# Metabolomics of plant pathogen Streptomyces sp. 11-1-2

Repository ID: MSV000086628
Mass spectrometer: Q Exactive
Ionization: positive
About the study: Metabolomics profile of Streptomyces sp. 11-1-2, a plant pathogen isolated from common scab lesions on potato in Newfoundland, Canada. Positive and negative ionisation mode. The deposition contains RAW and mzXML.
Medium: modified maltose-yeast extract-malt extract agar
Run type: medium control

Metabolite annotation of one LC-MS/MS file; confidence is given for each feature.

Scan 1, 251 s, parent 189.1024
71.0499; 7 (C4H7O+) | 72.0532; 6 | 72.0815; 9 | 86.0970; 15 | 93.0704; 8 (C7H9+ (loss of C4H4N2O)) | 95.0609; 38 (C5H7N2+ (loss of C6H6O)) | 121.0650; 100 (C8H9O+ (loss of C3H4N2)) | 128.0707; 11
129.0743; 27 | 132.1021; 6 | 143.1178; 4 | 189.1021; 62 (C11H13N2O+ (precursor))
Which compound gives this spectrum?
The ion is C11H13N2O+. (p = 0.93)

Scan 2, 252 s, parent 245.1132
70.0658; 100 (C4H8N+) | 74.0066; 9 | 82.0657; 5 (C5H8N+) | 86.0606; 5 (C4H8NO+) | 88.0398; 6 (C3H6NO2+) | 102.0376; 9 | 112.0760; 27 (C6H10NO+) | 114.0552; 12 (C5H8NO2+)
116.0708; 16 (C5H10NO2+) | 125.0711; 5 (C6H9N2O+) | 171.0587; 28 | 181.0972; 11 (C9H13N2O2+ (loss of CH2O2 + H2O)) | 203.1025; 6 (C8H15N2O4+ (loss of C2H2O)) | 217.0641; 28
Best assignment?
C10H17N2O5+; most likely C10H16N2O5 as [M+H]+. No structure assigned. Class: Carboxylic acids and derivatives. (p = 0.94).
Possible structures for C10H16N2O5 [M+H]+ (probability): 0.09 CC(=O)N1CCCC1C(=O)NC(CO)C(=O)O (in silico) | 0.03 Prolylglutamic acid, O=C(O)CCC(NC(=O)C1CCCN1)C(=O)O | 0.88 other

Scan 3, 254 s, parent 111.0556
83.0497; 11 | 94.0292; 100 (C5H4NO+ (loss of NH3)) | 111.0556; 22 (C5H7N2O+ (precursor))
Annotation?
C5H7N2O+; most likely C5H6N2O as [M+H]+. No structure assigned. (p = 0.95)

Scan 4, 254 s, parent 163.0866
79.0549; 2 (C6H7+ (loss of C3H4N2O)) | 81.0341; 1 (C5H5O+ (loss of C4H6N2)) | 81.0705; 6 (C6H9+ (loss of C3H2N2O)) | 82.0420; 1 | 83.0860; 1 | 85.0289; 1 | 91.0548; 1 (C7H7+ (loss of C2H4N2O)) | 93.0704; 4 (C7H9+ (loss of C2H2N2O))
95.0860; 5 (C7H11+ (loss of C2N2O)) | 107.0859; 9 (C8H11+ (loss of CN2O)) | 116.9664; 1 | 117.0551; 1 | 117.0702; 1 | 121.0651; 1 (C8H9O+ (loss of CH2N2)) | 121.0760; 1 (C7H9N2+ (loss of C2H2O)) | 121.1014; 4
133.0761; 11 (C8H9N2+ (loss of CH2O)) | 135.0804; 1 | 135.1169; 1 | 139.9821; 1 | 145.0760; 13 (C9H9N2+ (loss of H2O)) | 163.0866; 100 (C9H11N2O+ (precursor))
What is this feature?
The ion is C9H11N2O+. (p = 0.95)

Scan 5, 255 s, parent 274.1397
70.0659; 5 (C4H8N+) | 72.0451; 24 (C3H6NO+) | 84.0450; 18 (C4H6NO+) | 86.0970; 43 (C5H12N+) | 98.0605; 43 (C5H8NO+) | 101.0714; 14 (C4H9N2O+) | 114.0552; 100 (C5H8NO2+) | 115.0868; 23 (C5H11N2O+)
125.0711; 6 (C6H9N2O+) | 130.0500; 5 (C5H8NO3+) | 131.0816; 14 (C5H11N2O2+) | 143.0815; 31 (C6H11N2O2+) | 144.0656; 39 (C6H10NO3+) | 157.1334; 18 (C8H17N2O+) | 161.0920; 68 (C6H13N2O3+) | 185.0924; 5 (C8H13N2O3+ (loss of C3H7NO2))
185.1284; 14 (C9H17N2O2+ (loss of C2H3NO3)) | 274.1401; 6 (C11H20N3O5+ (precursor))
What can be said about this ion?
C11H20N3O5+; most likely C11H19N3O5 as [M+H]+. No structure assigned. (p = 0.99).
Possible structures for C11H19N3O5 [M+H]+ (probability): 0.13 CNC(=O)CCC(NC(=O)CCNC(C)=O)C(=O)O (in silico) | 0.12 CC(=O)NC(C)C(=O)NC(C)C(=O)NC(C)C(=O)O | 0.75 other

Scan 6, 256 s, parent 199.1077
70.0658; 59 (C4H8N+) | 86.0605; 11 (C4H8NO+) | 98.0605; 100 (C5H8NO+) | 100.0760; 6 (C5H10NO+ (loss of C4H5NO2)) | 114.0552; 4 (C5H8NO2+ (loss of C4H7NO)) | 121.0761; 5 (C7H9N2+ (loss of C2H6O3)) | 125.0711; 14 (C6H9N2O+ (loss of C3H6O2)) | 133.0760; 6 (C8H9N2+ (loss of CH6O3))
134.0839; 5 | 135.0917; 8 (C8H11N2+ (loss of CH2O2 + H2O)) | 139.0867; 5 (C7H11N2O+ (loss of C2H4O2)) | 140.0706; 19 (C7H10NO2+ (loss of C2H5NO)) | 151.0866; 9 (C8H11N2O+ (loss of CH4O2)) | 153.1022; 38 (C8H13N2O+ (loss of CH2O2)) | 157.0972; 60 (C7H13N2O2+ (loss of C2H2O)) | 163.0865; 28 (C9H11N2O+ (loss of 2 H2O))
181.0969; 40 (C9H13N2O2+ (loss of H2O)) | 199.1074; 54 (C9H15N2O3+ (precursor))
What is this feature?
The ion is C9H15N2O3+. (p = 0.99)

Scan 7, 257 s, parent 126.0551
70.0658; 19 (C4H8N+ (loss of C2O2)) | 80.0501; 23 (C5H6N+ (loss of CH2O2)) | 81.0341; 26 (C5H5O+ (loss of CH3NO)) | 84.0450; 65 (C4H6NO+ (loss of C2H2O)) | 84.9602; 6 | 97.0527; 7 | 98.0605; 100 (C5H8NO+ (loss of CO)) | 108.0447; 16 (C6H6NO+ (loss of H2O))
109.0287; 24 (C6H5O2+ (loss of NH3)) | 126.0551; 83 (C6H8NO2+ (precursor))
Identity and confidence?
The ion is C6H8NO2+. (p = 1.00)

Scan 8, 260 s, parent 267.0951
133.0760; 5 (C8H9N2+) | 138.0527; 4 (C5H9NNaO2+) | 161.0708; 31 (C9H9N2O+) | 163.0840; 4 (C7H12N2NaO+) | 179.0815; 100 (C9H11N2O2+ (loss of CH5NaO3)) | 180.0630; 32 (C7H11NNaO3+ (loss of C3H5NO2)) | 239.1001; 39 (C9H16N2NaO4+ (loss of CO)) | 249.1232; 6
267.0953; 39 (C10H16N2NaO5+ (precursor))
What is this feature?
The ion is C10H16N2NaO5+. This ion alone may not settle the call. (p = 0.94)

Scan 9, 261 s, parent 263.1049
70.0658; 33 (C4H8N+) | 84.0449; 11 (C4H6NO+) | 96.0448; 9 (C5H6NO+) | 116.0709; 11 (C5H10NO2+) | 125.0711; 56 (C6H9N2O+) | 126.0552; 31 (C6H8NO2+) | 128.0708; 7 (C6H10NO2+) | 136.0758; 6 (C8H10NO+)
155.1181; 5 (C8H15N2O+) | 158.0816; 6 (C7H12NO3+) | 171.0764; 41 (C7H11N2O3+ (loss of C3H8OS)) | 175.0872; 14 (C10H11N2O+ (loss of H8O3S)) | 181.0972; 72 (C9H13N2O2+ (loss of CH6O2S)) | 191.0932; 12 | 199.1077; 100 (C9H15N2O3+ (loss of CH4OS)) | 203.0810; 5
213.1015; 5 | 221.1046; 5 | 228.0689; 7 (C10H14NO3S+ (loss of H2O + NH3)) | 245.0943; 21 | 245.1292; 10 | 263.1048; 35 (C10H19N2O4S+ (precursor))
Identity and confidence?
C10H19N2O4S+; most likely C10H18N2O4S as [M+H]+. No structure assigned. Class: Carboxylic acids and derivatives. (p = 0.94).
Possible structures for C10H18N2O4S [M+H]+ (probability): 0.15 CS(=O)CCC(N)C(=O)N1CCCC1C(=O)O (in silico) | 0.85 other

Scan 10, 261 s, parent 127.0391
71.0498; 1 (C4H7O+ (loss of C2O2)) | 81.0341; 7 (C5H5O+ (loss of CH2O2)) | 81.0704; 1 | 84.0211; 1 | 97.0288; 1 (C5H5O2+ (loss of CH2O)) | 99.0445; 1 (C5H7O2+ (loss of CO)) | 99.0637; 1 | 109.0287; 14 (C6H5O2+ (loss of H2O))
112.0157; 15 (C5H4O3+•) | 127.0391; 100 (C6H7O3+ (precursor))
Identity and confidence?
The ion is C6H7O3+. (p = 1.00)

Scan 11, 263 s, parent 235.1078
70.0658; 16 (C4H8N+) | 83.0498; 15 (C5H7O+) | 93.0704; 6 (C7H9+) | 95.0860; 6 (C7H11+) | 105.0701; 6 (C8H9+) | 107.0609; 8 (C6H7N2+) | 110.0715; 13 | 111.0444; 67 (C6H7O2+)
118.0866; 8 | 136.0755; 6 (C8H10NO+ (loss of C4H5NO2)) | 175.0868; 14 (C10H11N2O+ (loss of C2H4O2)) | 187.0868; 5 (C11H11N2O+ (loss of CH4O2)) | 188.0949; 17 (C11H12N2O+•) | 189.1017; 16 (C11H13N2O+ (loss of CH2O2)) | 189.1640; 7 | 191.0707; 6 (C11H11O3+ (loss of CH4N2))
199.0869; 7 (C12H11N2O+ (loss of 2 H2O)) | 203.0817; 59 (C11H11N2O2+ (loss of CH4O)) | 217.0971; 82 (C12H13N2O2+ (loss of H2O)) | 217.1346; 6 | 217.1582; 10 | 235.1087; 100 (C12H15N2O3+ (precursor))
Annotation?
C12H15N2O3+; most likely C12H14N2O3 as [M+H]+. No structure assigned. (p = 0.92).
Possible structures for C12H14N2O3 [M+H]+ (probability): 0.44 COc1ncccc1NCc1ccc(CO)o1 | 0.07 OCc1ccc(CNc2cnccc2CO)o1 | 0.49 other

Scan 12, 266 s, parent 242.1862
84.0802; 23 (C5H10N+) | 85.0391; 10 (C3H5N2O+) | 86.0959; 21 (C5H12N+) | 112.0760; 11 (C6H10NO+) | 113.0349; 6 (C4H5N2O2+) | 113.1076; 12 (C6H13N2+) | 129.1024; 6 (C6H13N2O+) | 141.1022; 28 (C7H13N2O+)
152.1435; 9 (C10H18N+ (loss of C2H6N2O2)) | 169.0971; 6 (C8H13N2O2+ (loss of C4H11N)) | 197.1649; 23 (C11H21N2O+ (loss of CH3NO)) | 225.1597; 100 (C12H21N2O2+ (loss of NH3)) | 242.1864; 73 (C12H24N3O2+ (precursor))
Annotation?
C12H24N3O2+; most likely C12H23N3O2 as [M+H]+. No structure assigned. (p = 0.74).
Possible structures for C12H23N3O2 [M+H]+ (probability): 0.40 3-(4-aminobutyl)-6-(2-methylpropyl)piperazine-2,5-dione, CC(C)CC1NC(=O)C(CCCCN)NC1=O | 0.10 3-(4-aminobutyl)-6-[(2S)-butan-2-yl]piperazine-2,5-dione, CCC(C)C1NC(=O)C(CCCCN)NC1=O (in silico) | 0.50 other

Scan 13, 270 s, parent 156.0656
70.0659; 49 (C4H8N+ (loss of C3H2O3)) | 71.0499; 15 (C4H7O+ (loss of C3H3NO2)) | 71.0692; 13 | 72.0449; 11 (C3H6NO+ (loss of C4H4O2)) | 73.0291; 15 (C3H5O2+ (loss of C4H5NO)) | 84.0451; 18 (C4H6NO+ (loss of C3H4O2)) | 84.0815; 20 (C5H10N+ (loss of C2O3)) | 86.0606; 100 (C4H8NO+ (loss of C3H2O2))
87.0446; 17 (C4H7O2+ (loss of C3H3NO)) | 94.0656; 12 (C6H8N+ (loss of CH2O3)) | 96.0450; 20 (C5H6NO+ (loss of C2H4O2)) | 98.0605; 75 (C5H8NO+ (loss of C2H2O2)) | 99.0638; 22 | 102.0554; 18 (C4H8NO2+ (loss of C3H2O)) | 112.0399; 13 (C5H6NO2+ (loss of C2H4O)) | 112.0760; 81 (C6H10NO+ (loss of CO2))
112.1124; 34 | 116.0709; 25 | 130.0652; 59 | 140.0522; 17 | 140.0705; 71 | 143.0036; 17
Annotation?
The ion is C7H10NO3+. (p = 1.00)

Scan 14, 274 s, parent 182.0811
91.0547; 11 (C7H7+ (loss of C2H5NO3)) | 94.0656; 11 (C6H8N+ (loss of C3H4O3)) | 95.0496; 8 (C6H7O+ (loss of C3H5NO2)) | 110.0603; 11 (C6H8NO+ (loss of C3H4O2)) | 119.0493; 21 (C8H7O+ (loss of CH5NO2)) | 122.0603; 18 (C7H8NO+ (loss of C2H4O2)) | 122.0965; 9 | 123.0443; 36 (C7H7O2+ (loss of C2H5NO))
123.0807; 48 (C8H11O+ (loss of CHNO2)) | 134.0966; 10 | 136.0758; 100 (C8H10NO+ (loss of CH2O2)) | 136.1044; 8 | 136.1109; 8 | 140.0710; 18 (C7H10NO2+ (loss of C2H2O)) | 147.0439; 11 (C9H7O2+ (loss of H2O + NH3)) | 154.0860; 8 (C8H12NO2+ (loss of CO))
164.0164; 16 | 164.0703; 34 (C9H10NO2+ (loss of H2O)) | 164.1071; 18 | 165.0543; 23 (C9H9O3+ (loss of NH3)) | 167.0444; 8 | 182.0815; 64 (C9H12NO3+ (precursor))
What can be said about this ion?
The ion is C9H12NO3+. (p = 1.00)

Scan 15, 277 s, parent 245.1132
70.0658; 100 (C4H8N+) | 82.0657; 5 (C5H8N+) | 88.0398; 6 (C3H6NO2+) | 112.0760; 32 (C6H10NO+) | 114.0552; 13 (C5H8NO2+) | 116.0708; 17 (C5H10NO2+) | 203.1025; 8 (C8H15N2O4+ (loss of C2H2O))
Identity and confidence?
C10H17N2O5+; most likely C10H16N2O5 as [M+H]+. No structure assigned. Class: Carboxylic acids and derivatives. (p = 0.98).
Possible structures for C10H16N2O5 [M+H]+ (probability): 0.09 CC(=O)N1CCCC1C(=O)NC(CO)C(=O)O (in silico) | 0.03 Prolylglutamic acid, O=C(O)CCC(NC(=O)C1CCCN1)C(=O)O | 0.88 other

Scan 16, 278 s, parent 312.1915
70.0658; 100 (C4H8N+) | 72.0814; 13 (C4H10N+) | 98.0605; 8 (C5H8NO+) | 116.0709; 12 (C5H10NO2+) | 122.0714; 7 (C6H8N3+) | 123.0794; 5 | 126.0552; 5 (C6H8NO2+) | 156.0776; 5 (C6H10N3O2+)
169.1335; 14 (C9H17N2O+) | 197.1285; 18 (C10H17N2O2+) | 213.1234; 48 (C10H17N2O3+ (loss of C5H9NO)) | 215.1390; 35 (C10H19N2O3+ (loss of C5H7NO)) | 294.1668; 13 | 312.1945; 27 (C15H26N3O4+ (precursor))
What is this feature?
C15H26N3O4+; most likely C15H25N3O4 as [M+H]+. No structure assigned. Class: Polypeptides. (p = 0.97).
Possible structures for C15H25N3O4 [M+H]+ (probability): 0.39 Pro-Pro-Val, CC(C)C(NC(=O)C1CCCN1C(=O)C1CCCN1)C(=O)O | 0.11 Val-pro-pro, CC(C)C(N)C(=O)N1CCCC1C(=O)N1CCCC1C(=O)O | 0.07 Pro-Val-Pro, CC(C)C(NC(=O)C1CCCN1)C(=O)N1CCCC1C(=O)O | 0.43 other

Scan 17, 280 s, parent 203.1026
70.0658; 26 (C4H8N+) | 74.0607; 28 (C3H8NO+) | 82.0657; 30 (C5H8N+) | 86.0605; 5 (C4H8NO+) | 86.0969; 17 (C5H12N+) | 88.0398; 46 (C3H6NO2+) | 98.0604; 6 (C5H8NO+) | 112.0760; 8 (C6H10NO+ (loss of C2H5NO3))
114.0552; 28 (C5H8NO2+ (loss of C3H7NO2)) | 116.0709; 100 (C5H10NO2+ (loss of C3H5NO2)) | 132.1020; 6 (C6H14NO2+ (loss of C2HNO2)) | 144.0656; 5 (C6H10NO3+ (loss of C2H5NO)) | 203.1019; 10 (C8H15N2O4+ (precursor))
Which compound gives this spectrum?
The ion is C8H15N2O4+. (p = 0.98)

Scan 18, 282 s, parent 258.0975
70.0660; 4 (C4H8N+) | 71.0498; 13 (C4H7O+) | 86.0605; 6 (C4H8NO+) | 96.0449; 24 (C5H6NO+) | 98.0608; 4 (C5H8NO+) | 114.0552; 11 (C5H8NO2+) | 126.0557; 7 (C6H8NO2+) | 126.0668; 6
128.0705; 7 (C6H10NO2+) | 138.0550; 100 (C7H8NO2+) | 168.0654; 8 (C8H10NO3+ (loss of C3H6O3)) | 227.0773; 22 | 258.0968; 11 (C11H16NO6+ (precursor))
What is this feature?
The ion is C11H16NO6+. (p = 0.98).
Possible structures for C11H17NO7 [M+H-H2O]+ (probability): 0.25 C=CC(=O)N(C(C)=O)C1C(O)OC(CO)C(O)C1O | 0.03 CC(O)=NC1C2OCC(O2)C(O)C1OC(C)C(=O)O | 0.72 other

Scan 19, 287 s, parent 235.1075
70.0657; 13 (C4H8N+) | 89.0425; 8 | 95.0862; 6 (C7H11+) | 105.0702; 9 (C8H9+) | 107.0859; 5 (C8H11+) | 110.0715; 8 | 118.0867; 4 | 121.1012; 5 (C9H13+)
133.1011; 5 (C10H13+) | 136.0759; 6 (C8H10NO+ (loss of C4H5NO2)) | 145.0762; 6 (C9H9N2+ (loss of C3H6O3)) | 175.0865; 8 (C10H11N2O+ (loss of C2H4O2)) | 187.0866; 19 (C11H11N2O+ (loss of CH4O2)) | 188.0943; 14 (C11H12N2O+•) | 189.1020; 16 (C11H13N2O+ (loss of CH2O2)) | 189.1639; 10
191.0824; 8 (C10H11N2O2+ (loss of C2H4O)) | 203.0807; 20 | 217.0972; 82 (C12H13N2O2+ (loss of H2O)) | 217.1331; 6 | 217.1577; 5 | 235.1082; 100 (C12H15N2O3+ (precursor))
Identity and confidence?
C12H15N2O3+; most likely C12H14N2O3 as [M+H]+. No structure assigned. (p = 0.72)

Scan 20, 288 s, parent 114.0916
72.0815; 100 (C4H10N+ (loss of C2H2O)) | 114.0916; 16 (C6H12NO+ (precursor))
Identity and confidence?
The ion is C6H12NO+. (p = 0.91).
Possible structures for C6H11NO [M+H]+ (probability): 0.28 N-cyclopropyl-N-methylacetamide, CC(=O)N(C)C1CC1 | 0.08 1-(2,2-dimethylaziridin-1-yl)ethanone, CC(=O)N1CC1(C)C | 0.05 N-acetylpyrrolidine, CC(=O)N1CCCC1 | 0.59 other
